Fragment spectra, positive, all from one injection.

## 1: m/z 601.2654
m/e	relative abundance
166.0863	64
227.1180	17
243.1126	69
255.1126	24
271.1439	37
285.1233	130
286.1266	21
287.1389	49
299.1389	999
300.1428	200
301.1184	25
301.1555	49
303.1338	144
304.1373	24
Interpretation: The ion is C33H37N4O7+. Class: Tetrapyrroles and derivatives. Retention time: 4.2 min.
Peak assignments: 303.1338 C16H19N2O4+; 301.1555 C17H21N2O3+; 299.1389 C17H19N2O3+; 287.1389 C16H19N2O3+; 285.1233 C16H17N2O3+; 243.1126 C14H15N2O2+; 166.0863 C9H12NO2+

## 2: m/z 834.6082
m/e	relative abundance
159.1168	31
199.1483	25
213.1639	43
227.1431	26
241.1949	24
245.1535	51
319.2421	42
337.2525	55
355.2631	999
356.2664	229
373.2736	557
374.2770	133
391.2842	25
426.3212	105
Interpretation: The ion is C48H84NO10+. Retention time: 4.3 min.
Peak assignments: 426.3212 C24H44NO5+; 373.2736 C24H37O3+; 355.2631 C24H35O2+; 337.2525 C24H33O+; 319.2421 C24H31+; 245.1535 C16H21O2+; 213.1639 C16H21+

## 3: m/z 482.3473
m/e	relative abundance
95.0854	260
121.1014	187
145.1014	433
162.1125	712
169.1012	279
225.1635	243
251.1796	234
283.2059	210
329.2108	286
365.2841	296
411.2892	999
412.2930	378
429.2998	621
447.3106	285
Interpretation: The ion is C27H48NO6+. Class: Steroids and steroid derivatives. Retention time: 4.2 min.
Peak assignments: 447.3106 C27H43O5+ (H2O + NH3 lost); 429.2998 C27H41O4+ (2 H2O + NH3 lost); 411.2892 C27H39O3+ (H9NO3 lost); 365.2841 C26H37O+; 251.1796 C19H23+; 225.1635 C17H21+; 169.1012 C13H13+; 162.1125 C7H16NO3+; 145.1014 C11H13+; 121.1014 C9H13+; 95.0854 C7H11+

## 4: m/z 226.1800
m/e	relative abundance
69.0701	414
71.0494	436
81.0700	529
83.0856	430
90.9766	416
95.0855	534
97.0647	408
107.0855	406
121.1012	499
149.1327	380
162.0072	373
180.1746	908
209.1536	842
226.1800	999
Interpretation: The ion is C13H24NO2+. Retention time: 3.8 min.
Peak assignments: 226.1800 precursor; 209.1536 C13H21O2+ (NH3 lost); 180.1746 C12H22N+ (CH2O2 lost); 149.1327 C11H17+ (C2H7NO2 lost); 121.1012 C9H13+; 107.0855 C8H11+; 97.0647 C6H9O+; 95.0855 C7H11+; 83.0856 C6H11+; 81.0700 C6H9+; 71.0494 C4H7O+; 69.0701 C5H9+

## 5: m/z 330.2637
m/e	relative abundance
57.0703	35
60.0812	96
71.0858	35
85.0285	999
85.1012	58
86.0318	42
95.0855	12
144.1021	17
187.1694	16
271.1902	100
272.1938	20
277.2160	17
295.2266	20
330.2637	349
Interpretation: Level 3: CAR 11:0 | C18H35NO4 | [M+H]+. Retention time: 4.2 min.
Peak assignments: 330.2637 precursor; 271.1902 C15H27O4+ (C3H9N lost); 85.1012 C6H13+; 85.0285 C4H5O2+; 60.0812 C3H10N+

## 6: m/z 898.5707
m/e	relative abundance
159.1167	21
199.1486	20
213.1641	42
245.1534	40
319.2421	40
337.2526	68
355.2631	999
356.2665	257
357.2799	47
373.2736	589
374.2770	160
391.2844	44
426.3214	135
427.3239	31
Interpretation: Not annotated. Retention time: 4.3 min.

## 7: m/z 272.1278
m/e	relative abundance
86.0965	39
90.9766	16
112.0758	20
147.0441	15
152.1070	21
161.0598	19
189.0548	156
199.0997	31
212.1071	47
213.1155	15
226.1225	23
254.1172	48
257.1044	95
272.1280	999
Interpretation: The ion is C16H18NO3+. Retention time: 3.7 min.
Peak assignments: 272.1280 precursor; 257.1044 C15H15NO3+•; 254.1172 C16H16NO2+ (H2O lost); 226.1225 C15H16NO+ (CH2O2 lost); 212.1071 C14H14NO+ (C2H4O2 lost); 199.0997 C13H13NO+•; 189.0548 C11H9O3+ (C5H9N lost); 161.0598 C10H9O2+; 152.1070 C9H14NO+; 147.0441 C9H7O2+; 112.0758 C6H10NO+; 86.0965 C5H12N+

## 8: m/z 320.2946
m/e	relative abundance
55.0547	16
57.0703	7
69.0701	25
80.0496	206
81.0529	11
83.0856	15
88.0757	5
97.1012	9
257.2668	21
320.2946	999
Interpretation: C21H38NO+; most likely C21H38NO as [M]+. No structure assigned. Class: Pyridines and derivatives. Retention time: 4.3 min.
Candidates for C21H38NO [M]+, with the chance of each: 16% 16-pyridin-1-ium-1-ylhexadecan-1-ol, OCCCCCCCCCCCCCCCC[n+]1ccccc1; 84% other
Peak assignments: 320.2946 precursor; 97.1012 C7H13+; 83.0856 C6H11+; 80.0496 C5H6N+; 69.0701 C5H9+; 55.0547 C4H7+

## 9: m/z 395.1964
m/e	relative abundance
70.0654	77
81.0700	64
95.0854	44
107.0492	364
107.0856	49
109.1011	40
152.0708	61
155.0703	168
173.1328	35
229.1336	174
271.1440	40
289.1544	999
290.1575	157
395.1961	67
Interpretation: C23H27N2O4+; most likely C23H26N2O4 as [M+H]+. No structure assigned. Retention time: 4.1 min.
Peak assignments: 395.1961 precursor; 289.1544 C16H21N2O3+; 271.1440 C16H19N2O2+; 229.1336 C14H17N2O+; 155.0703 C8H11O3+; 152.0708 C8H10NO2+; 107.0856 C8H11+; 107.0492 C7H7O+; 95.0854 C7H11+; 81.0700 C6H9+; 70.0654 C4H8N+

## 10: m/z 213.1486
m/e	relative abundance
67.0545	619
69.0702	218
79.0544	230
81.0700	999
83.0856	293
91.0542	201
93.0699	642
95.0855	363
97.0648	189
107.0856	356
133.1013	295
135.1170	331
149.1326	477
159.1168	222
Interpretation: The ion is C12H21O3+. Retention time: 3.9 min.
Peak assignments: 159.1168 C12H15+ (3 H2O lost); 149.1326 C11H17+ (CH2O2 + H2O lost); 135.1170 C10H15+ (C2H6O3 lost); 133.1013 C10H13+ (C2H8O3 lost); 107.0856 C8H11+; 97.0648 C6H9O+; 95.0855 C7H11+; 93.0699 C7H9+; 91.0542 C7H7+; 83.0856 C6H11+; 81.0700 C6H9+; 79.0544 C6H7+; 69.0702 C5H9+; 67.0545 C5H7+

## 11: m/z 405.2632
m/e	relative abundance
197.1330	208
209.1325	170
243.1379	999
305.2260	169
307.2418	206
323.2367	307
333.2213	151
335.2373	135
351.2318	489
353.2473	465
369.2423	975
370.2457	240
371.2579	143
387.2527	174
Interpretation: The ion is C24H37O5+. Class: Steroids and steroid derivatives. Retention time: 4.1 min.
Candidates, with the chance of each: 12% 7beta-hydroxy-3,12-dioxo-5beta-cholan-24-oate, CC(CCC(=O)O)C1CCC2C3C(O)CC4CC(=O)CCC4(C)C3CC(=O)C12C as [M+H]+; 3% CC(CCC(=O)O)C1CCC2C3C(O)CC4CC(O)CCC4(C)C3C(O)C(=O)C12C as [M+H-H2O]+; 85% other
Peak assignments: 387.2527 C24H35O4+ (H2O lost); 369.2423 C24H33O3+ (2 H2O lost); 351.2318 C24H31O2+ (3 H2O lost); 333.2213 C24H29O+ (H8O4 lost); 323.2367 C23H31O+ (CH6O4 lost); 307.2418 C23H31+ (CH6O5 lost); 305.2260 C23H29+; 243.1379 C16H19O2+; 209.1325 C16H17+; 197.1330 C15H17+

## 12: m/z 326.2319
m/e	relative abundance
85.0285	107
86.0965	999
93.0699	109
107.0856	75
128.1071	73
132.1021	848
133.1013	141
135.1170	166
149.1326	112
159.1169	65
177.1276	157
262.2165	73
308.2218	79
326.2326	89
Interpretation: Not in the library, but it fragments like FA 11:1 amide of leucine offset by +27.9949 = +CO. Ion C18H32NO4+, neutral C18H31NO4. The scaffold is a hypothesis. Retention time: 4.0 min.
Peak assignments: 326.2326 precursor; 177.1276 C12H17O+; 149.1326 C11H17+; 133.1013 C10H13+; 132.1021 C6H14NO2+; 107.0856 C8H11+; 93.0699 C7H9+; 86.0965 C5H12N+

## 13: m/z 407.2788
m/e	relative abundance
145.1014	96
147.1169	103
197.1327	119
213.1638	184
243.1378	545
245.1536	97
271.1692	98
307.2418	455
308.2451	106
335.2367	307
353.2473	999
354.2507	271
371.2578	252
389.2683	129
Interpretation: [M+H]+ of 3-alpha-7-beta-12-keto (C24H38O5); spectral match. CC(CCC(=O)O)C1CCC2C3C(O)CC4CC(O)CCC4(C)C3CC(=O)C12C. Class: Lipids and lipid-like molecules / Steroids and steroid derivatives. Retention time: 4.1 min.
Peak assignments: 389.2683 C24H37O4+ (H2O lost); 371.2578 C24H35O3+ (2 H2O lost); 353.2473 C24H33O2+ (3 H2O lost); 335.2367 C24H31O+ (H8O4 lost); 307.2418 C23H31+; 245.1536 C16H21O2+; 213.1638 C16H21+; 197.1327 C15H17+; 147.1169 C11H15+; 145.1014 C11H13+

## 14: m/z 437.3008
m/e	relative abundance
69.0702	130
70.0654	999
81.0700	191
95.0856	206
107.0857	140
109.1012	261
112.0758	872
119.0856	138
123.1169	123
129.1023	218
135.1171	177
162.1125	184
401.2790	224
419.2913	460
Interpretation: Best ion formula, uncertain: C24H41N2O5+. Retention time: 4.4 min.
Peak assignments: 419.2913 C24H39N2O4+ (H2O lost); 401.2790 C24H37N2O3+ (2 H2O lost); 162.1125 C7H16NO3+; 135.1171 C10H15+; 129.1023 C6H13N2O+; 123.1169 C9H15+; 119.0856 C9H11+; 112.0758 C6H10NO+; 109.1012 C8H13+; 107.0857 C8H11+; 95.0856 C7H11+; 81.0700 C6H9+; 70.0654 C4H8N+; 69.0702 C5H9+

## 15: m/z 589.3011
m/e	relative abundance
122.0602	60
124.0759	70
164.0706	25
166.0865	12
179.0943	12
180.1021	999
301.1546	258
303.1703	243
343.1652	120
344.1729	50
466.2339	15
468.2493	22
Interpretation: C33H41N4O6+; most likely C33H40N4O6 as [M+H]+. No structure assigned. Class: Tetrapyrroles and derivatives. Retention time: 4.5 min.
Candidates for C33H40N4O6 [M+H]+, with the chance of each: 23% C=CC1=C(C)C(Cc2[nH]c(Cc3[nH]c(CC4NC(=O)C(C)=C4C=C)c(C)c3CCC(=O)O)c(CCC(=O)O)c2C)NC1=O; 3% CCC1=C(C)C(=O)NC1=Cc1[nH]c(Cc2[nH]c(C=C3NC(=O)C(C)=C3CC)c(C)c2CCC(=O)O)c(CCC(=O)O)c1C; 3% C=CC1=C(C)C(Cc2[nH]c(Cc3[nH]c(CC4NC(=O)C(C=C)=C4C)c(C)c3CCC(=O)O)c(CCC(=O)O)c2C)NC1=O (in silico); 71% other
Peak assignments: 343.1652 C19H23N2O4+; 303.1703 C17H23N2O3+; 301.1546 C17H21N2O3+; 180.1021 C10H14NO2+; 124.0759 C7H10NO+; 122.0602 C7H8NO+

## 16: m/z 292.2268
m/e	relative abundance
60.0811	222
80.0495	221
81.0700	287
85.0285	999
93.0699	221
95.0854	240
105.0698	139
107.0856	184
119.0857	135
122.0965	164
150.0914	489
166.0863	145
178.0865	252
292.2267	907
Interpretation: Best ion formula, uncertain: C18H30NO2+. Retention time: 3.6 min.
Peak assignments: 292.2267 precursor; 178.0865 C10H12NO2+; 166.0863 C9H12NO2+; 150.0914 C9H12NO+; 122.0965 C8H12N+; 119.0857 C9H11+; 107.0856 C8H11+; 105.0698 C8H9+; 95.0854 C7H11+; 93.0699 C7H9+; 85.0285 C4H5O2+; 81.0700 C6H9+; 80.0495 C5H6N+; 60.0811 C3H10N+

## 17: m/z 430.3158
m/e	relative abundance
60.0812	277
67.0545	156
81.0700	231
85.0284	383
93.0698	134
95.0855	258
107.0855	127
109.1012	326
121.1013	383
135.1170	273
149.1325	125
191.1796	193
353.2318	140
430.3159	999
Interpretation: Lipid: CAR 16:1;O2 (C23H43NO6, [M+H]+). Retention time: 4.1 min.
Peak assignments: 430.3159 precursor; 353.2318 C20H33O5+ (C3H11NO lost); 191.1796 C14H23+; 149.1325 C11H17+; 135.1170 C10H15+; 121.1013 C9H13+; 109.1012 C8H13+; 107.0855 C8H11+; 95.0855 C7H11+; 93.0698 C7H9+; 85.0284 C4H5O2+; 81.0700 C6H9+; 67.0545 C5H7+; 60.0812 C3H10N+

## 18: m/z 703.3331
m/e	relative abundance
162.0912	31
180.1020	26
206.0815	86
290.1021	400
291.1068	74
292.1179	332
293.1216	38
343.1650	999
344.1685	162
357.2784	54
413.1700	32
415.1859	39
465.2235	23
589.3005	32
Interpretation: No confident match or formula. Retention time: 4.1 min.

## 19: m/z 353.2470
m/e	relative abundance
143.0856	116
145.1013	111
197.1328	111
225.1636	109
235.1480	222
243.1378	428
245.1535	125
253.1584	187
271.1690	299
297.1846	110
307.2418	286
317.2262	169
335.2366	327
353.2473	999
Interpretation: The ion is C24H33O2+. Class: Steroids and steroid derivatives. Retention time: 4.0 min.
Peak assignments: 353.2473 precursor; 335.2366 C24H31O+ (H2O lost); 317.2262 C24H29+ (2 H2O lost); 307.2418 C23H31+ (CH2O2 lost); 297.1846 C20H25O2+ (C4H8 lost); 271.1690 C18H23O2+ (C6H10 lost); 253.1584 C18H21O+; 245.1535 C16H21O2+; 243.1378 C16H19O2+; 235.1480 C18H19+; 225.1636 C17H21+; 197.1328 C15H17+; 145.1013 C11H13+; 143.0856 C11H11+

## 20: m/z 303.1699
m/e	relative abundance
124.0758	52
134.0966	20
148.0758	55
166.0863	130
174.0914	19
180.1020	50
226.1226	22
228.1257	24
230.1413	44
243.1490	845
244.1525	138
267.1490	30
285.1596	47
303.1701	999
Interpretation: The ion is C17H23N2O3+. Class: Tetrapyrroles and derivatives. Retention time: 4.0 min.
Peak assignments: 303.1701 precursor; 285.1596 C17H21N2O2+ (H2O lost); 243.1490 C15H19N2O+ (C2H4O2 lost); 180.1020 C10H14NO2+; 166.0863 C9H12NO2+; 148.0758 C9H10NO+; 124.0758 C7H10NO+

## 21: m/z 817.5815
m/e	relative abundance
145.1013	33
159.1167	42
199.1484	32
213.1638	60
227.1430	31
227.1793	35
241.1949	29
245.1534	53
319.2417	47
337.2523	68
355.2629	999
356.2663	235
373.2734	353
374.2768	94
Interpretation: The ion is C48H81O10+. Class: Steroids and steroid derivatives. Retention time: 4.3 min.
Candidates for C24H40O5 [2M+H]+, with the chance of each: 30% cholic acid, CC(CCC(=O)O)C1CCC2C3C(O)CC4CC(O)CCC4(C)C3CC(O)C12C; 70% other
Peak assignments: 373.2734 C24H37O3+; 355.2629 C24H35O2+; 337.2523 C24H33O+; 319.2417 C24H31+; 245.1534 C16H21O2+; 213.1638 C16H21+; 159.1167 C12H15+

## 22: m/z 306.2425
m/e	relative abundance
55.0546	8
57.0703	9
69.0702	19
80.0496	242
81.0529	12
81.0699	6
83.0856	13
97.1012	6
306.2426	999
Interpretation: The ion is C19H32NO2+. Retention time: 3.8 min.
Peak assignments: 306.2426 precursor; 83.0856 C6H11+; 80.0496 C5H6N+; 69.0702 C5H9+

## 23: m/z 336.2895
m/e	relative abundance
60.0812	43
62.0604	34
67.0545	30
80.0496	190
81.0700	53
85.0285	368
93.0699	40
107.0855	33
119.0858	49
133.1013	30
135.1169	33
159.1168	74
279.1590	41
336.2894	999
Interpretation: Best ion formula, uncertain: C21H38NO2+. Retention time: 3.8 min.
Peak assignments: 336.2894 precursor; 159.1168 C12H15+; 135.1169 C10H15+; 133.1013 C10H13+; 119.0858 C9H11+; 107.0855 C8H11+; 93.0699 C7H9+; 85.0285 C4H5O2+; 81.0700 C6H9+; 80.0496 C5H6N+; 67.0545 C5H7+; 62.0604 C2H8NO+; 60.0812 C3H10N+

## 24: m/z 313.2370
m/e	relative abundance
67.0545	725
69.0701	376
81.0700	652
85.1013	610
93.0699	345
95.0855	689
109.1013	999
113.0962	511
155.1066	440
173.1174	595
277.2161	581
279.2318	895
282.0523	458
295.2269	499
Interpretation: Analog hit: FA 18:2;O | [M+H]+ | delta +15.9949 | +O. Likely C18H32O4, observed as [M+H]+. Treat the relationship as a lead only. Retention time: 4.2 min.
Peak assignments: 295.2269 C18H31O3+ (H2O lost); 277.2161 C18H29O2+ (2 H2O lost); 155.1066 C9H15O2+; 113.0962 C7H13O+; 109.1013 C8H13+; 95.0855 C7H11+; 93.0699 C7H9+; 85.1013 C6H13+; 81.0700 C6H9+; 69.0701 C5H9+; 67.0545 C5H7+

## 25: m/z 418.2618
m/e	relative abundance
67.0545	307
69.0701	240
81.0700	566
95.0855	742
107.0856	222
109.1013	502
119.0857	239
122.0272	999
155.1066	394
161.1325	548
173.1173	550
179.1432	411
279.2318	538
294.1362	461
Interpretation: C21H40NO5S+; most likely C21H39NO5S as [M+H]+. No structure assigned. Retention time: 4.0 min.
Candidates for C21H39NO5S [M+H]+, with the chance of each: 12% CCCCCC(O)C(CC=CCCCCCCCC(=O)O)SCC(N)C(=O)O (in silico); 88% other
Peak assignments: 294.1362 C12H24NO5S+; 279.2318 C18H31O2+; 179.1432 C12H19O+; 173.1173 C9H17O3+; 161.1325 C12H17+; 155.1066 C9H15O2+; 122.0272 C3H8NO2S+; 119.0857 C9H11+; 109.1013 C8H13+; 107.0856 C8H11+; 95.0855 C7H11+; 81.0700 C6H9+; 69.0701 C5H9+; 67.0545 C5H7+

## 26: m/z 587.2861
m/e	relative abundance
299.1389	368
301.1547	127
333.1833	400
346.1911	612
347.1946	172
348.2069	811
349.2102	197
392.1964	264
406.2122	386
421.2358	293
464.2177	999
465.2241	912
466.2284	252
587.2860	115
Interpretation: C33H39N4O6+; most likely C33H38N4O6 as [M+H]+. No structure assigned. Class: Tetrapyrroles and derivatives. Retention time: 3.8 min.
Candidates for C33H38N4O6 [M+H]+, with the chance of each: 22% C=CC1=C(C)C(Cc2[nH]c(C=c3[nH]c(=CC4=NC(=O)C(C)C4=CC)c(C)c3CCC(=O)O)c(CCC(=O)O)c2C)NC1=O; 78% other
Peak assignments: 587.2860 precursor; 464.2177 C26H30N3O5+; 421.2358 C25H31N3O3+•; 406.2122 C24H28N3O3+; 392.1964 C23H26N3O3+; 348.2069 C22H26N3O+; 346.1911 C22H24N3O+; 333.1833 C21H23N3O+•; 301.1547 C17H21N2O3+; 299.1389 C17H19N2O3+

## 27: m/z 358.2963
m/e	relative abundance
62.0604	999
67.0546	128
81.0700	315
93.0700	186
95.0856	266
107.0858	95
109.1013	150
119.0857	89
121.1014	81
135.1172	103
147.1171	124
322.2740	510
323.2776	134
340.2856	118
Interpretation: The ion is C20H40NO4+. Class: Organonitrogen compounds. Retention time: 4.2 min.
Peak assignments: 340.2856 C20H38NO3+ (H2O lost); 322.2740 C20H36NO2+ (2 H2O lost); 147.1171 C11H15+; 135.1172 C10H15+; 121.1014 C9H13+; 119.0857 C9H11+; 109.1013 C8H13+; 107.0858 C8H11+; 95.0856 C7H11+; 93.0700 C7H9+; 81.0700 C6H9+; 67.0546 C5H7+; 62.0604 C2H8NO+

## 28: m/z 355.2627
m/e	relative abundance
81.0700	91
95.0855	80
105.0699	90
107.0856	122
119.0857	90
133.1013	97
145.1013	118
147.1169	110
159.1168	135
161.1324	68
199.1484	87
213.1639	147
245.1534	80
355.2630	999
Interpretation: The ion is C24H35O2+. Class: Steroids and steroid derivatives. May be an in-source fragment. Retention time: 4.3 min.
Peak assignments: 355.2630 precursor; 245.1534 C16H21O2+; 213.1639 C16H21+; 199.1484 C15H19+; 161.1324 C12H17+; 159.1168 C12H15+; 147.1169 C11H15+; 145.1013 C11H13+; 133.1013 C10H13+; 119.0857 C9H11+; 107.0856 C8H11+; 105.0699 C8H9+; 95.0855 C7H11+; 81.0700 C6H9+

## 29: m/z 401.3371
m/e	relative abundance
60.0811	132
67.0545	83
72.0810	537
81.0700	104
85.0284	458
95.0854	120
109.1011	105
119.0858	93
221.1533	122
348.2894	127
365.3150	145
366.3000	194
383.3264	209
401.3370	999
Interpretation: The ion is C22H45N2O4+. Retention time: 3.7 min.
Peak assignments: 401.3370 precursor; 383.3264 C22H43N2O3+ (H2O lost); 366.3000 C22H40NO3+ (H2O + NH3 lost); 348.2894 C22H38NO2+ (2 H2O + NH3 lost); 119.0858 C9H11+; 109.1011 C8H13+; 95.0854 C7H11+; 85.0284 C4H5O2+; 81.0700 C6H9+; 72.0810 C4H10N+; 67.0545 C5H7+; 60.0811 C3H10N+

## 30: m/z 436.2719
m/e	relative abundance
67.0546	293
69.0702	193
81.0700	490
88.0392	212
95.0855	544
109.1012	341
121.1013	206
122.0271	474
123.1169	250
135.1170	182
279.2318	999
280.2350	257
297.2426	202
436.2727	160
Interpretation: C21H42NO6S+; most likely C21H41NO6S as [M+H]+. No structure assigned. Class: Fatty Acyls. Retention time: 3.7 min.
Peak assignments: 436.2727 precursor; 297.2426 C18H33O3+; 279.2318 C18H31O2+; 135.1170 C10H15+; 123.1169 C9H15+; 122.0271 C3H8NO2S+; 121.1013 C9H13+; 109.1012 C8H13+; 95.0855 C7H11+; 88.0392 C3H6NO2+; 81.0700 C6H9+; 69.0702 C5H9+; 67.0546 C5H7+

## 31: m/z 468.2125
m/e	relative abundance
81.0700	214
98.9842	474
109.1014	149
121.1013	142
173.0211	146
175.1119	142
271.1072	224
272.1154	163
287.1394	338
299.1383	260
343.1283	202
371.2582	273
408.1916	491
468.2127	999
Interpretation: C25H30N3O6+; most likely C25H29N3O6 as [M+H]+. No structure assigned. Class: Tetrapyrroles and derivatives. Retention time: 3.9 min.
Peak assignments: 468.2127 precursor; 408.1916 C23H26N3O4+ (C2H4O2 lost); 343.1283 C18H19N2O5+; 299.1383 C17H19N2O3+; 287.1394 C16H19N2O3+; 272.1154 C15H16N2O3+•; 271.1072 C15H15N2O3+; 175.1119 C12H15O+; 121.1013 C9H13+; 109.1014 C8H13+; 81.0700 C6H9+

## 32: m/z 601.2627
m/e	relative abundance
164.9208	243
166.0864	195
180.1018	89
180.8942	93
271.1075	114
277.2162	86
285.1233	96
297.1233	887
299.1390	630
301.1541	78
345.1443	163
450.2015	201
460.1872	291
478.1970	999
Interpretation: Not annotated. Retention time: 3.9 min.

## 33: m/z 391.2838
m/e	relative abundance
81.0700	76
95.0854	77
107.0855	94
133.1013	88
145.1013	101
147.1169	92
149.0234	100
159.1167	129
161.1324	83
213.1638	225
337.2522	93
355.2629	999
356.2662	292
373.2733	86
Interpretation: Level 2: cholic acid | C24H40O5 | [M+H-H2O]+ | CC(CCC(=O)O)C1CCC2C3C(O)CC4CC(O)CCC4(C)C3CC(O)C12C Could also be 1,3,12-Trihydroxycholan-24-oic acid (CC(CCC(=O)O)C1CCC2C3CCC4CC(O)CC(O)C4(C)C3CC(O)C12C). Belongs to Lipids and lipid-like molecules / Steroids and steroid derivatives. Retention time: 4.3 min.
Peak assignments: 355.2629 C24H35O2+ (2 H2O lost); 337.2522 C24H33O+ (3 H2O lost); 213.1638 C16H21+; 161.1324 C12H17+; 159.1167 C12H15+; 147.1169 C11H15+; 145.1013 C11H13+; 133.1013 C10H13+; 107.0855 C8H11+; 95.0854 C7H11+

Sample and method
Organism or sample type: Homo sapiens
Acquired on: Q Exactive
Study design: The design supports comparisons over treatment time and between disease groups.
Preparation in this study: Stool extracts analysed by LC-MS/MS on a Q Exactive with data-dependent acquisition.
Run details: material: feces; time: week 3; clinical group: Crohn's disease
Study: Untargeted Metabolomics Samples UCSD
